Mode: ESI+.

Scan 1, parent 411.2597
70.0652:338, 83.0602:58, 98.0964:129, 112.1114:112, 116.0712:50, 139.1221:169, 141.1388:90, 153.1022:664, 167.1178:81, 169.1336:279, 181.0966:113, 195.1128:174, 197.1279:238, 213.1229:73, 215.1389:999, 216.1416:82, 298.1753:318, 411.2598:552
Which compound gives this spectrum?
Likely formula C20H34N4O5 ([M+H]+, ion C20H35N4O5+). Retention 211 s.
Assigned peaks: 70.0652 C4H8N+ | 83.0602 C4H7N2+ | 98.0964 C6H12N+ | 112.1114 C7H14N+ | 116.0712 C5H10NO2+ | 139.1221 C8H15N2+ | 141.1388 C8H17N2+ | 153.1022 C8H13N2O+ | 167.1178 C9H15N2O+ | 169.1336 C9H17N2O+ | 181.0966 C9H13N2O2+ | 195.1128 C10H15N2O2+ | 197.1279 C10H17N2O2+ | 213.1229 C10H17N2O3+ | 215.1389 C10H19N2O3+ | 298.1753 C14H24N3O4+ | 411.2598 C20H35N4O5+ precursor

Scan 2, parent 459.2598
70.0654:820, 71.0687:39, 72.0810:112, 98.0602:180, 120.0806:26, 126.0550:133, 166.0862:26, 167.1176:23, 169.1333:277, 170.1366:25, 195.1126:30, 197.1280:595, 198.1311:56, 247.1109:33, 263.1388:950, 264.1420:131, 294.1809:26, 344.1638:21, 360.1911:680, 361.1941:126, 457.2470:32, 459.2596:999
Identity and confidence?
Likely formula C24H34N4O5 ([M+H]+, ion C24H35N4O5+). Class: Polypeptides. Retention 212 s.
Assigned peaks: 70.0654 C4H8N+ | 72.0810 C4H10N+ | 98.0602 C5H8NO+ | 126.0550 C6H8NO2+ | 169.1333 C9H17N2O+ | 197.1280 C10H17N2O2+ | 263.1388 C14H19N2O3+ | 360.1911 C19H26N3O4+ loss of C5H9NO | 459.2596 C24H35N4O5+ precursor
Possible structures for C24H34N4O5 [M+H]+ (probability): 0.22 CC(C)C(N)C(=O)N1CCCC1C(=O)N1CCCC1C(=O)NC(Cc1ccccc1)C(=O)O (in silico) | 0.78 other

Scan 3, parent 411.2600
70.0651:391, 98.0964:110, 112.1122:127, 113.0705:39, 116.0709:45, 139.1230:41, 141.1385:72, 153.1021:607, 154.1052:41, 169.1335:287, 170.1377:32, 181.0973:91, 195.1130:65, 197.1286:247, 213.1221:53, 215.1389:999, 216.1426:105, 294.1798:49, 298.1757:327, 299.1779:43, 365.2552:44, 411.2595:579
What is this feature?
Likely formula C20H34N4O5 ([M+H]+, ion C20H35N4O5+). Class: Polypeptides. Retention 212 s.
Assigned peaks: 70.0651 C4H8N+ | 98.0964 C6H12N+ | 112.1122 C7H14N+ | 116.0709 C5H10NO2+ | 139.1230 C8H15N2+ | 141.1385 C8H17N2+ | 153.1021 C8H13N2O+ | 169.1335 C9H17N2O+ | 181.0973 C9H13N2O2+ | 195.1130 C10H15N2O2+ | 197.1286 C10H17N2O2+ | 215.1389 C10H19N2O3+ | 294.1798 C15H24N3O3+ | 298.1757 C14H24N3O4+ | 365.2552 C19H33N4O3+ loss of CH2O2 | 411.2595 C20H35N4O5+ precursor

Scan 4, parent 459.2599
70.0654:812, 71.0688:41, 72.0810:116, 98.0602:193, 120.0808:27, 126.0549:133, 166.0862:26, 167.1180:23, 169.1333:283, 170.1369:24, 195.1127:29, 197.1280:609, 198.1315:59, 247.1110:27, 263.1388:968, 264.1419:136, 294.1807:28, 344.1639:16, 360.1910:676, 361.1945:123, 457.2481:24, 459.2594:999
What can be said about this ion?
Likely formula C24H34N4O5 ([M+H]+, ion C24H35N4O5+). Retention 213 s.
Assigned peaks: 70.0654 C4H8N+ | 72.0810 C4H10N+ | 98.0602 C5H8NO+ | 126.0549 C6H8NO2+ | 169.1333 C9H17N2O+ | 197.1280 C10H17N2O2+ | 263.1388 C14H19N2O3+ | 360.1910 C19H26N3O4+ loss of C5H9NO | 459.2594 C24H35N4O5+ precursor
Possible structures for C24H34N4O5 [M+H]+ (probability): 0.22 CC(C)C(N)C(=O)N1CCCC1C(=O)N1CCCC1C(=O)NC(Cc1ccccc1)C(=O)O (in silico) | 0.78 other

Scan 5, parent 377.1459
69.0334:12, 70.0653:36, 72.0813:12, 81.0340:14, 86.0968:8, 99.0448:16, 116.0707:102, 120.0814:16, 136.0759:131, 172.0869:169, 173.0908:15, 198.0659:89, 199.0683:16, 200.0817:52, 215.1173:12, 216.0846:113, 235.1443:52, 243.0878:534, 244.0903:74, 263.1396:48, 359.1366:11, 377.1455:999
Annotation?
[M+H]+ of C17H20N4O6. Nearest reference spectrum Riboflavin, Cc1cc2nc3c(=O)[nH]c(=O)nc-3n(CC(O)C(O)C(O)CO)c2cc1C; the fit is partial, so an isomer is as likely. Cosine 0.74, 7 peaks. Retention 214 s.
Assigned peaks: 69.0334 C4H5O+ | 81.0340 C5H5O+ | 99.0448 C5H7O2+ | 172.0869 C10H10N3+ | 198.0659 C11H8N3O+ | 200.0817 C11H10N3O+ | 243.0878 C12H11N4O2+ | 377.1455 C17H21N4O6+ precursor

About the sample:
Sample origin: Burkholderia
Mass spectrometer: impact
Preparation in this study: Cultures grown in LB for 24 or 48 h, extracted with ethyl acetate or solid-phase extraction, resuspended in solvent; LC-MS/MS on a Bruker impact QTOF.
Medium: LB
Time: 24 h
Extract: solid-phase extraction
Strain: Burkholderia multivorans CF-1
Project: Burkholderia trimethoprim LB
Keywords: Burkholderia, Trimethoprim
MassIVE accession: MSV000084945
